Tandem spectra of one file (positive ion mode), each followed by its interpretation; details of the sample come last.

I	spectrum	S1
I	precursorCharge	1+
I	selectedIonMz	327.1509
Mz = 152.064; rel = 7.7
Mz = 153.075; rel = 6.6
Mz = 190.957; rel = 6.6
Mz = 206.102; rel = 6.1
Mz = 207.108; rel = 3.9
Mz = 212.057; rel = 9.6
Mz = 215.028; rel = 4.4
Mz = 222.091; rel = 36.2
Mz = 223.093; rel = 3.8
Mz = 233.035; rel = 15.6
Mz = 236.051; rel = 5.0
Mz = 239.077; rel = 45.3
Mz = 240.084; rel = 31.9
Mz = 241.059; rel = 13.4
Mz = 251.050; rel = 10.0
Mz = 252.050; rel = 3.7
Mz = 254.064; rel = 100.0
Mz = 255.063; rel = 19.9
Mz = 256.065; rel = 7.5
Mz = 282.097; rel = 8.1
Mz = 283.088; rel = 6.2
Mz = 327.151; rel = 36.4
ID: [M+H]+ of C19H22N2OS. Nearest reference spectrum Acepromazine, CC(=O)c1ccc2c(c1)N(CCCN(C)C)c1ccccc1S2; the fit is partial, so an isomer is as likely. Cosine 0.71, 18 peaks. Retention 4.1 min.
Peak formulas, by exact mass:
206.102: C12H16NS+
222.091: C15H12NO+
240.084: C15H14NS+ loss of C4H9NO
254.064: C15H12NOS+ loss of C4H11N
282.097: C17H16NOS+ loss of C2H7N
327.151: C19H23N2OS+ (precursor)

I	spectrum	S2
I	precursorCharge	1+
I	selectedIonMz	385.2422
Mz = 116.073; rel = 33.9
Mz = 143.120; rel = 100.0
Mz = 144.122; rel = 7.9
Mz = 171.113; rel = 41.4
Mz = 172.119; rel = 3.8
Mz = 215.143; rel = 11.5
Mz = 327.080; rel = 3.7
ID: Likely formula C18H32N4O5 ([M+H]+, ion C18H33N4O5+). Confidence 0.99. Retention 2.5 min.
Peak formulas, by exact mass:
143.120: C7H15N2O+
171.113: C8H15N2O2+
215.143: C15H19O+
Ranked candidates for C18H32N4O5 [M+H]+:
CC(N)C(=O)NC(C(=O)NC(C(=O)N1CCCC1C(=O)O)C(C)C)C(C)C (in silico): 7%
CC(C)CC(NC(=O)CN)C(=O)NC(C(=O)N1CCCC1C(=O)O)C(C)C (in silico): 3%
CCC(C)C(NC(=O)CN)C(=O)NC(C(=O)N1CCCC1C(=O)O)C(C)C (in silico): 3%
other: 87%

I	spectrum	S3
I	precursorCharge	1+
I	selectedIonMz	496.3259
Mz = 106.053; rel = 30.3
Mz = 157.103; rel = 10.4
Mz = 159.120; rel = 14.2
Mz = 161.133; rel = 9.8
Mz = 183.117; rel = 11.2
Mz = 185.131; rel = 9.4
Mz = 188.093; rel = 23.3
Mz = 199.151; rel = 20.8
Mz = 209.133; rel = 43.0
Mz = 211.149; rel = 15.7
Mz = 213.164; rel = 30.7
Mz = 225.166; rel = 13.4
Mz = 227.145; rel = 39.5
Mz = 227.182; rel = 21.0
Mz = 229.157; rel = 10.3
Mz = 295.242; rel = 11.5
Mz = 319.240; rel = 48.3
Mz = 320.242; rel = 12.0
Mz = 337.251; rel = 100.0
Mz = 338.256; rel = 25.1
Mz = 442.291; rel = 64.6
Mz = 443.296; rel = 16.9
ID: Ser-CA, C27H45NO7, [M+H]+, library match (level 2). SMILES CC(CCC(=O)NC(CO)C(=O)O)C1CCC2C3C(O)CC4CC(O)CCC4(C)C3CC(O)C12C. Class: Lipids and lipid-like molecules > Steroids and steroid derivatives. Retention 4.4 min.
Peak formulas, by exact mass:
157.103: C12H13+
161.133: C12H17+
183.117: C14H15+
185.131: C14H17+
188.093: C8H14NO4+ (*C(C)CCC(=O)NC(CO)C(=O)O)
199.151: C15H19+
209.133: C16H17+
211.149: C16H19+
213.164: C16H21+
225.166: C17H21+
227.145: C16H19O+
227.182: C17H23+
319.240: C24H31+
337.251: C24H33O+

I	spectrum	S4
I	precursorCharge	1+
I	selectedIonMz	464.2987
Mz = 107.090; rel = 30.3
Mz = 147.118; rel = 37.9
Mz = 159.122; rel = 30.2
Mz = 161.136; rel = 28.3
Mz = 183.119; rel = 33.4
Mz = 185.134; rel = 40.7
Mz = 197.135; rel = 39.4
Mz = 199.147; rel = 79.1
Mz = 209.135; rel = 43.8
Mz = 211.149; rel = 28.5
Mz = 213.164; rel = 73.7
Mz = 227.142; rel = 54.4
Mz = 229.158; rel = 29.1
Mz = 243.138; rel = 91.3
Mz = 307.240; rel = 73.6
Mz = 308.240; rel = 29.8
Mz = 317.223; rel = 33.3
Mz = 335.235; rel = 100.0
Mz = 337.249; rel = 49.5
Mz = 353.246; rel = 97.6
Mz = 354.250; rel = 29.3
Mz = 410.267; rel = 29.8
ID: Likely formula C26H41NO6 ([M+H]+, ion C26H42NO6+). Class: Steroids and steroid derivatives. Confidence 0.94. Retention 4.3 min.
Peak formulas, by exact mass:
147.118: C11H15+
183.119: C14H15+
185.134: C14H17+
197.135: C15H17+
199.147: C15H19+
209.135: C16H17+
211.149: C16H19+
213.164: C16H21+
229.158: C16H21O+
243.138: C16H19O2+
335.235: C24H31O+
353.246: C24H33O2+
Ranked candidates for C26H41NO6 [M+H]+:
CC(CCC(=O)NCC(=O)O)C1CCC2C3C(O)CC4CC(O)CCC4(C)C3CC(=O)C12C (in silico): 17%
other: 83%

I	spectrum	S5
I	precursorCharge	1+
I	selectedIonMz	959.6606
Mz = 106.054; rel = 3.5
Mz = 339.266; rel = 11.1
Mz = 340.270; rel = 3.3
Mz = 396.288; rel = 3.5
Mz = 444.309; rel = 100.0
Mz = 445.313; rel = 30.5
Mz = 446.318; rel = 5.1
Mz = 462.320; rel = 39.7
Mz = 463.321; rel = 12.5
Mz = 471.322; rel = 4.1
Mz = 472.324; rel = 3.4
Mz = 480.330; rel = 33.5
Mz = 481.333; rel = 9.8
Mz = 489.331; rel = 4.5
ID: Composition C54H91N2O12+; not identified further. Class: Steroids and steroid derivatives. Confidence 0.92. Retention 4.9 min.

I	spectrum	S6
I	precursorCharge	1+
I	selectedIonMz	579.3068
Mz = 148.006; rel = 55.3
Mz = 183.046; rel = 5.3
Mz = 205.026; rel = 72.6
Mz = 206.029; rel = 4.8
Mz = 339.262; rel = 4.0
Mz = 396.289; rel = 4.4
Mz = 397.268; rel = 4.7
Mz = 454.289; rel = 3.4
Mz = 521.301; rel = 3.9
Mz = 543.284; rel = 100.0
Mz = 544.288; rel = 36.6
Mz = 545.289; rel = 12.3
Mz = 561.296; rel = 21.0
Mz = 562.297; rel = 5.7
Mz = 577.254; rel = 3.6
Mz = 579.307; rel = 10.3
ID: Level 2: C28H48N2O7S | [M+Na]+ | CC(CCC(=O)NCC(=O)NCCS(=O)(=O)O)C1CCC2C3CCC4CC(O)CCC4(C)C3CC(O)C12C. Retention 4.7 min.
Peak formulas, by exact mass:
148.006: C4H6NO3S+
561.296: C28H46N2NaO6S+ loss of H2O
579.307: C28H48N2NaO7S+ (precursor)

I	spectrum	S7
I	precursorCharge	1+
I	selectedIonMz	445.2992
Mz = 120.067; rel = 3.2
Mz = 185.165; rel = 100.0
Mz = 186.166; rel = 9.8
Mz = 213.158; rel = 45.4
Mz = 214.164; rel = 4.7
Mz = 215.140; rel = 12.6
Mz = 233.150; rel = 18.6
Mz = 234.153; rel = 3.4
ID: Likely formula C21H40N4O6 ([M+H]+, ion C21H41N4O6+). Confidence 0.99. Retention 2.9 min.
Peak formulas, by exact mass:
185.165: C10H21N2O+
215.140: C10H19N2O3+
233.150: C10H21N2O4+

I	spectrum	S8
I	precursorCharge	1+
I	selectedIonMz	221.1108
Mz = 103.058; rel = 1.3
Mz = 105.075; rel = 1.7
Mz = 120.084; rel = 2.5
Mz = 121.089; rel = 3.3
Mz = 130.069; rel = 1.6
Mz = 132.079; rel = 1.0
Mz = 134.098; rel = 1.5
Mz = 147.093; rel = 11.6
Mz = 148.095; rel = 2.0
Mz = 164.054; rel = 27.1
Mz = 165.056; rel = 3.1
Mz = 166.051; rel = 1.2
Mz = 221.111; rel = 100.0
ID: Best structure, with high confidence: Xylazine, Cc1cccc(C)c1NC1=NCCCS1 (C12H16N2S, [M+H]+). Confidence 0.98. Retention 2.9 min.
Peak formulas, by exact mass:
103.058: C5H11S+
130.069: C6H12NS+ loss of C6H5N
134.098: C9H12N+ loss of C3H5NS
147.093: C9H11N2+ loss of C3H6S
164.054: C9H10NS+ loss of C3H7N
221.111: C12H17N2S+ (precursor)
Ranked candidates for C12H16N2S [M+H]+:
Xylazine, Cc1cccc(C)c1NC1=NCCCS1: 98%
other: 2%

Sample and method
Source given for the study: animalia
Mass spectrometer: maXis
Preparation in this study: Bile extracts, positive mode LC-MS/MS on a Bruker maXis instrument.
Material: bile
Method: positive mode LC-MS/MS, maXis
Study: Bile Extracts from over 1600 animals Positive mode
